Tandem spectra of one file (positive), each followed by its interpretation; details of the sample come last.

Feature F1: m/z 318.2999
(56.0500,7)(C3H6N+) (57.0704,4)(C4H9+) (58.0656,5)(C3H8N+) (71.0858,3)(C5H11+) (74.0603,9)(C3H8NO+) (88.0757,11)(C4H10NO+) (118.0862,4)(C5H12NO2+) (122.0811,9)(C4H12NO3+) (270.2788,39)(C17H36NO+ (loss of CH4O2)) (318.3001,100)(precursor)
Interpretation: The ion is C18H40NO3+. RT = 373 s

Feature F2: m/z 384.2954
(59.0496,14)(C3H7O+) (87.0441,8)(C4H7O2+) (101.0962,4) (103.0754,100)(C5H11O2+) (119.0703,3) (163.1330,6)(C8H19O3+) (175.1329,4) (185.1174,3) (323.1824,3) (324.1865,3)
Interpretation: Ion C18H42NO7+, likely [M+NH4]+ of C18H38O7; structure open. Likely class: Organooxygen compounds. RT = 341 s.
Possible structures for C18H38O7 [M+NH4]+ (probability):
  CCCCOCCOCCOCOCOCCOCCOCCCC (in silico) (0.21)
  not listed (0.79)

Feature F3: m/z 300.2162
(57.0704,18)(C4H9+) (81.0701,22)(C6H9+) (89.0598,45) (95.0856,19)(C7H11+) (98.9754,19) (116.9859,20) (133.0860,24) (195.1381,100)(C12H19O2+) (199.1692,23)(C12H23O2+) (283.1923,58)
Interpretation: Ion C16H30NO4+, likely [M+NH4]+ of C16H26O4; structure open. RT = 353 s

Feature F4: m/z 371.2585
(81.0701,6)(C6H9+) (89.0598,22) (95.0856,8)(C7H11+) (121.0648,100)(C8H9O+) (133.0859,11) (135.0804,6)(C9H11O+) (147.0804,16)(C10H11O+) (161.0962,9)(C11H13O+) (201.1639,7) (335.2363,7)
Interpretation: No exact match. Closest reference: Methandrostenolone, CC12C=CC(=O)C=C1CCC1C2CCC2(C)C1CCC2(C)O ([M+H]+ 301.2162), shifted by +70.0419 (+C4H6O). So [M+H]+ of C24H34O3. The scaffold is a hypothesis. RT = 365 s

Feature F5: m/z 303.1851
(180.0807,2)(C13H10N+) (181.0848,3) (183.1049,3) (197.1056,9) (197.1205,2) (198.1152,49)(C13H14N2+•) (199.1187,3) (211.1228,4)(C14H15N2+ (loss of C7H8)) (212.1309,39)(C14H16N2+•) (303.1848,100)(precursor)
Interpretation: Ion C21H23N2+, likely [M+H]+ of C21H22N2; structure open. Likely class: Benzene and substituted derivatives. RT = 427 s

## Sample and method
Organism: Homo sapiens
Mass spectrometer: Q Exactive
Study design: Untargeted metabolomics of stool from healthy participants, part of a study of eating behavior development.
Run details: clinical group: healthy; material: stool; extract: ethanol-water (9:1); method: C18 RP-UHPLC, Q Exactive, positive mode
Title: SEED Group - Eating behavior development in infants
